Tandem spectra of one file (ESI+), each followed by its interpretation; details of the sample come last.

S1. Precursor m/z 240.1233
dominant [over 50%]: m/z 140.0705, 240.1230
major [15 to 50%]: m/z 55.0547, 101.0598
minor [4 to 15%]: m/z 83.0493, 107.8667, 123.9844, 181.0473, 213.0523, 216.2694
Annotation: Ion formula C12H18NO4+; adduct and structure open. tR 1.1 min.
Annotated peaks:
- 240.1230 C12H18NO4+ precursor
- 140.0705 C7H10NO2+ (C5H8O2 lost)
- 101.0598 C5H9O2+ (C7H9NO2 lost)
- 83.0493 C5H7O+ (C7H11NO3 lost)
- 55.0547 C4H7+ (C8H11NO4 lost)
Possible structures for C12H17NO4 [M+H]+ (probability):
- CCc1c(O)c(=O)ccn1CCCCC(=O)O (in silico) (0.17)
- other (0.83)

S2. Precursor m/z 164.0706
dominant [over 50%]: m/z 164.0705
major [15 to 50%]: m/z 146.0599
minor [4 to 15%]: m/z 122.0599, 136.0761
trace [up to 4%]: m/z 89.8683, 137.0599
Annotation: Likely formula C9H9NO2 ([M+H]+, ion C9H10NO2+). tR 1.3 min.
Annotated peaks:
- 164.0705 C9H10NO2+ precursor
- 146.0599 C9H8NO+ (H2O lost)
- 137.0599 C8H9O2+ (HCN lost)
- 136.0761 C8H10NO+ (CO lost)
- 122.0599 C7H8NO+ (C2H2O lost)
Possible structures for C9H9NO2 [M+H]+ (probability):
- CN1CC2=C(C(=O)CC=C2)C1=O (0.12)
- 1,6,7,8-tetrahydroquinoline-2,5-dione, O=C1CCCc2[nH]c(=O)ccc21 (0.07)
- 1,6,7,8-tetrahydroquinoline-4,5-dione, O=C1CCCc2[nH]ccc(=O)c21 (0.07)
- other (0.74)

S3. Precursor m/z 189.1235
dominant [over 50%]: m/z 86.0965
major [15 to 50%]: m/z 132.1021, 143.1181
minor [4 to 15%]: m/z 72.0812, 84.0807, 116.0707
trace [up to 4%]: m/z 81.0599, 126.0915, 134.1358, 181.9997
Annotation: Likely formula C8H16N2O3 ([M+H]+, ion C8H17N2O3+). Class: Carboxylic acids and derivatives. tR 0.6 min.
Annotated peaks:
- 143.1181 C7H15N2O+ (CH2O2 lost)
- 132.1021 C6H14NO2+ (C2H3NO lost)
- 116.0707 C5H10NO2+ (C3H7NO lost)
- 86.0965 C5H12N+ (C3H5NO3 lost)
- 84.0807 C5H10N+ (C3H7NO3 lost)
- 72.0812 C4H10N+ (C4H7NO3 lost)
Possible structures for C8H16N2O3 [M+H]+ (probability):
- Gly-Ile, CCC(C)C(NC(=O)CN)C(=O)O (0.15)
- Gly-Leu, CC(C)CC(NC(=O)CN)C(=O)O (0.12)
- other (0.73)

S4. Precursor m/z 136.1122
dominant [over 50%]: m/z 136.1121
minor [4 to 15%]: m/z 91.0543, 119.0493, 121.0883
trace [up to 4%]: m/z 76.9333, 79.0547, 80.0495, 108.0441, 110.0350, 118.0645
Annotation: Ion formula C9H14N+; adduct and structure open. tR 0.7 min.
Annotated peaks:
- 136.1121 C9H14N+ precursor
- 121.0883 C8H11N+•
- 91.0543 C7H7+ (C2H7N lost)
- 80.0495 C5H6N+ (C4H8 lost)
- 79.0547 C6H7+ (C3H7N lost)

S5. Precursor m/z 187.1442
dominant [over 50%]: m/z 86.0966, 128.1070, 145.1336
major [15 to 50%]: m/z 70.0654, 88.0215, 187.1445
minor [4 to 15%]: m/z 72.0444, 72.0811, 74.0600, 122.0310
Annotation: N-(5-acetamidopentyl)acetamide, CC(=O)NCCCCCNC(C)=O; C9H18N2O2, [M+H]+. No standard was run. Class: Carboxylic acids and derivatives. tR 0.7 min.
Annotated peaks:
- 187.1445 C9H19N2O2+ precursor
- 145.1336 C7H17N2O+ (C2H2O lost)
- 128.1070 C7H14NO+ (*CCCCCNC(C)=O)
- 86.0966 C5H12N+ (C4H7NO2 lost)
- 74.0600 C3H8NO+ (C6H11NO lost)
- 72.0811 C4H10N+ (C5H9NO2 lost)
- 72.0444 C3H6NO+ (C6H13NO lost)
- 70.0654 C4H8N+ (C5H11NO2 lost)
Possible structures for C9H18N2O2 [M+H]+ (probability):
- N-(5-acetamidopentyl)acetamide, CC(=O)NCCCCCNC(C)=O (0.96)
- other (0.04)

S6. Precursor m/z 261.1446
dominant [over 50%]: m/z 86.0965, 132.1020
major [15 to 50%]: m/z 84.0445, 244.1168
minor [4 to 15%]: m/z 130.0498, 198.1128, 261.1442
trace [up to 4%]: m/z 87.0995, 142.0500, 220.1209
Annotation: Level 2: gamma-Glutamylleucine | C11H20N2O5 | [M+H]+ | CC(C)CC(NC(=O)CCC(N)C(=O)O)C(=O)O No standard was run, so an isomer is possible. Belongs to Organic acids and derivatives > Carboxylic acids and derivatives. tR 1.0 min.
Annotated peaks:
- 261.1442 C11H21N2O5+ precursor
- 244.1168 C11H18NO5+ (NH3 lost)
- 198.1128 C10H16NO3+ (CH5NO2 lost)
- 142.0500 C6H8NO3+ (C5H13NO2 lost)
- 132.1020 C6H14NO2+ (C5H7NO3 lost)
- 130.0498 C5H8NO3+ (C6H13NO2 lost)
- 86.0965 C5H12N+ (C6H9NO5 lost)
- 84.0445 C4H6NO+ (C7H15NO4 lost)

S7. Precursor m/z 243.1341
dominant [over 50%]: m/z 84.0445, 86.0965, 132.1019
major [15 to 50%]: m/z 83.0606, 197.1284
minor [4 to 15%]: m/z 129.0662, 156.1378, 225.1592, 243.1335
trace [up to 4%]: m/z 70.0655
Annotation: Ion formula C11H19N2O4+; adduct and structure open. Class: Carboxylic acids and derivatives. tR 0.7 min.
Annotated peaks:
- 243.1335 C11H19N2O4+ precursor
- 197.1284 C10H17N2O2+ (CH2O2 lost)
- 156.1378 C9H18NO+ (C2HNO3 lost)
- 132.1019 C6H14NO2+ (C5H5NO2 lost)
- 129.0662 C5H9N2O2+ (C6H10O2 lost)
- 86.0965 C5H12N+ (C6H7NO4 lost)
- 84.0445 C4H6NO+ (C7H13NO3 lost)
- 83.0606 C4H7N2+ (C7H12O4 lost)

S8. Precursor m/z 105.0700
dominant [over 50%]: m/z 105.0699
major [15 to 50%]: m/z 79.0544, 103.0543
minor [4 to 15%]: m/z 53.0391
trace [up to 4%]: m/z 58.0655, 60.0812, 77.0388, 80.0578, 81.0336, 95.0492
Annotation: Ion formula C8H9+; adduct and structure open. tR 0.7 min.
Annotated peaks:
- 105.0699 C8H9+ precursor
- 79.0544 C6H7+ (C2H2 lost)
- 53.0391 C4H5+ (C4H4 lost)

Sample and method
Source: Rattus norvegicus
Acquired on: Q Exactive
This injection: extract: 50% MeOH; method: C18 reverse phase, positive mode, Q Exactive; material: cecum; setting: site NY
Dataset: CMI - SEED - Cecum Metabolomics
Tags: rat, cecum, SEED, CMI
